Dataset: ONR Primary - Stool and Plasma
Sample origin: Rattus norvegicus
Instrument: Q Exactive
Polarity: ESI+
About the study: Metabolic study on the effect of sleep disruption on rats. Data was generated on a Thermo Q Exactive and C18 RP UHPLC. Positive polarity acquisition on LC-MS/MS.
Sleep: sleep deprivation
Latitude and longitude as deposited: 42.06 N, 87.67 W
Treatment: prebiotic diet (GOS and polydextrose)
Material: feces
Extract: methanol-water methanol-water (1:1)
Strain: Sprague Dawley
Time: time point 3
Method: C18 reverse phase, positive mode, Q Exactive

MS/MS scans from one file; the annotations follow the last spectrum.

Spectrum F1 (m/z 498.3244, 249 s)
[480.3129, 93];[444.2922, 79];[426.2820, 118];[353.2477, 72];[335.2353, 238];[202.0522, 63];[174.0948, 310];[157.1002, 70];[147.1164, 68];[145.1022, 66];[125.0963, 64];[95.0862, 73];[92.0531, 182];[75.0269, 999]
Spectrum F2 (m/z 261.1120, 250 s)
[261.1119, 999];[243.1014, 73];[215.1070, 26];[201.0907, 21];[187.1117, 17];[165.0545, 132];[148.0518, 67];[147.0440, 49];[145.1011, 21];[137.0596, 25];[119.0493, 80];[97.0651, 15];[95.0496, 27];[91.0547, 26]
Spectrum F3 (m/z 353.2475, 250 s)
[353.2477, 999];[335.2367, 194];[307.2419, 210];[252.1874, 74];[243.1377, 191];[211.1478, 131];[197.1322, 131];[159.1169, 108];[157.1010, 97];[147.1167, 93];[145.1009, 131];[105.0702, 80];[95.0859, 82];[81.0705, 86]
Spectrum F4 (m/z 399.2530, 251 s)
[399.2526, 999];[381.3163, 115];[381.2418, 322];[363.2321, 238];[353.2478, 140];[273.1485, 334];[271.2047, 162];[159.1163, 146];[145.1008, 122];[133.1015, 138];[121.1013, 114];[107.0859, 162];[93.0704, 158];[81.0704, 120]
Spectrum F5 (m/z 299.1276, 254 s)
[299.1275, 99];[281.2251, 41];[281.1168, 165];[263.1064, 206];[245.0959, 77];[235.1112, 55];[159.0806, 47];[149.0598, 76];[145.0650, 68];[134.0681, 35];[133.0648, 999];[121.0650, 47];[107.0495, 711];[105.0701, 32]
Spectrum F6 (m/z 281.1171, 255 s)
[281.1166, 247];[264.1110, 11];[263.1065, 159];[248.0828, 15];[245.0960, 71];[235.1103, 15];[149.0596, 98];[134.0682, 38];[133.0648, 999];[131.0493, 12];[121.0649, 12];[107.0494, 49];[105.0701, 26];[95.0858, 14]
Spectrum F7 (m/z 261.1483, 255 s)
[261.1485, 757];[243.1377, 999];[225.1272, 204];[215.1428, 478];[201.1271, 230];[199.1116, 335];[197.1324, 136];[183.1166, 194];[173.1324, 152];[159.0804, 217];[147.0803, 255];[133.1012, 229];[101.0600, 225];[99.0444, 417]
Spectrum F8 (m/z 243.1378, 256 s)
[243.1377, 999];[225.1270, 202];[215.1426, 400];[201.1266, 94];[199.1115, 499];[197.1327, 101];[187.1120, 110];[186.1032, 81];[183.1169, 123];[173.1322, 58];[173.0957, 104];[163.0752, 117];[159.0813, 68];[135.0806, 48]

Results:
F1 (498.3244): C27H48NO5S+; most likely C27H47NO5S as [M+H]+. No structure assigned. Likely class: Steroids and steroid derivatives.
Candidates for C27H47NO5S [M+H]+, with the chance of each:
- CSCCNC(=O)CCC(C)C1CCC2C3C(O)C(O)C4CC(O)CCC4(C)C3CC(O)C12C (in silico) 0.16
- CSCCNC(=O)CCC(C)C1C(O)CC2C3C(O)CC4CC(O)CCC4(C)C3CC(O)C21C (in silico) 0.04
- CSCCNC(=O)CCC(C)C1CCC2C3C(O)CC4(O)CC(O)CCC4(C)C3CC(O)C12C (in silico) 0.03
- none of these 0.77
Assigned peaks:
- 75.0269 = C3H7S+
- 92.0531 = C3H10NS+
- 95.0862 = C7H11+
- 125.0963 = C8H13O+
- 145.1022 = C11H13+
- 147.1164 = C11H15+
- 174.0948 = C8H16NOS+
- 353.2477 = C24H33O2+
- 426.2820 = C27H40NOS+ loss of H8O4
- 444.2922 = C27H42NO2S+ loss of 3 H2O
F2 (261.1120): Ion formula C15H17O4+; adduct and structure open.
Assigned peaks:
- 91.0547 = C7H7+
- 95.0496 = C6H7O+
- 97.0651 = C6H9O+
- 119.0493 = C8H7O+
- 137.0596 = C8H9O2+
- 145.1011 = C11H13+
- 147.0440 = C9H7O2+
- 148.0518 = C9H8O2+•
- 165.0545 = C9H9O3+ loss of C6H8O
- 187.1117 = C13H15O+ loss of C2H2O3
- 201.0907 = C13H13O2+ loss of C2H4O2
- 215.1070 = C14H15O2+ loss of CH2O2
- 243.1014 = C15H15O3+ loss of H2O
- 261.1119 = C15H17O4+ precursor
F3 (353.2475): Ion formula C24H33O2+; adduct and structure open. Likely class: Steroids and steroid derivatives. Possibly formed in the source.
Assigned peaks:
- 81.0705 = C6H9+
- 95.0859 = C7H11+
- 105.0702 = C8H9+
- 145.1009 = C11H13+
- 147.1167 = C11H15+
- 157.1010 = C12H13+
- 159.1169 = C12H15+
- 197.1322 = C15H17+
- 211.1478 = C16H19+
- 243.1377 = C16H19O2+
- 252.1874 = C19H24+•
- 307.2419 = C23H31+ loss of CH2O2
- 335.2367 = C24H31O+ loss of H2O
- 353.2477 = C24H33O2+ precursor
F4 (399.2530): Ion formula C25H35O4+; adduct and structure open.
Assigned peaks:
- 81.0704 = C6H9+
- 93.0704 = C7H9+
- 107.0859 = C8H11+
- 121.1013 = C9H13+
- 133.1015 = C10H13+
- 145.1008 = C11H13+
- 159.1163 = C12H15+
- 273.1485 = C17H21O3+
- 353.2478 = C24H33O2+ loss of CH2O2
- 363.2321 = C25H31O2+ loss of 2 H2O
- 381.2418 = C25H33O3+ loss of H2O
- 399.2526 = C25H35O4+ precursor
F5 (299.1276): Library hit: Enterolactone; C18H18O4; [M+H]+; C(c1cccc(O)c1)C1COC(=O)C1Cc1cccc(O)c1.
Assigned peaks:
- 105.0701 = C8H9+
- 107.0495 = C7H7O+ (*Cc1cccc(O)c1)
- 121.0650 = C8H9O+
- 133.0648 = C9H9O+
- 145.0650 = C10H9O+
- 149.0598 = C9H9O2+
- 159.0806 = C11H11O+
- 235.1112 = C17H15O+ loss of CH2O2 + H2O
- 245.0959 = C18H13O+ loss of 3 H2O
- 263.1064 = C18H15O2+ loss of 2 H2O
- 281.1168 = C18H17O3+ loss of H2O
- 299.1275 = C18H19O4+ precursor
F6 (281.1171): Ion formula C18H17O3+; adduct and structure open. Likely class: Furanoid lignans.
Assigned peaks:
- 107.0494 = C7H7O+
- 133.0648 = C9H9O+
- 149.0596 = C9H9O2+
- 245.0960 = C18H13O+ loss of 2 H2O
- 263.1065 = C18H15O2+ loss of H2O
- 281.1166 = C18H17O3+ precursor
F7 (261.1483): C16H21O3+; most likely C16H20O3 as [M+H]+. No structure assigned.
Candidates, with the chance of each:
- CC(O)C=CC1C=CC(=O)C1=CCCCCCC(=O)O as [M+H-H2O]+ 0.05
- CC=CCC1C=CC(=O)C1=CCC1CCCC(=O)O1 as [M+H]+ 0.05
- none of these 0.90
Assigned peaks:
- 99.0444 = C5H7O2+
- 101.0600 = C5H9O2+
- 133.1012 = C10H13+
- 147.0803 = C10H11O+
- 159.0804 = C11H11O+
- 173.1324 = C13H17+ loss of C3H4O3
- 183.1166 = C14H15+ loss of C2H6O3
- 197.1324 = C15H17+ loss of CH2O2 + H2O
- 199.1116 = C14H15O+ loss of C2H6O2
- 201.1271 = C14H17O+ loss of C2H4O2
- 215.1428 = C15H19O+ loss of CH2O2
- 225.1272 = C16H17O+ loss of 2 H2O
- 243.1377 = C16H19O2+ loss of H2O
- 261.1485 = C16H21O3+ precursor
F8 (243.1378): Ion formula C16H19O2+; adduct and structure open.
Assigned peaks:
- 135.0806 = C9H11O+
- 159.0813 = C11H11O+ loss of C5H8O
- 163.0752 = C10H11O2+ loss of C6H8
- 173.0957 = C12H13O+ loss of C4H6O
- 173.1322 = C13H17+ loss of C3H2O2
- 183.1169 = C14H15+ loss of C2H4O2
- 186.1032 = C13H14O+•
- 187.1120 = C13H15O+ loss of C3H4O
- 197.1327 = C15H17+ loss of CH2O2
- 199.1115 = C14H15O+ loss of C2H4O
- 215.1426 = C15H19O+ loss of CO
- 225.1270 = C16H17O+ loss of H2O
- 243.1377 = C16H19O2+ precursor
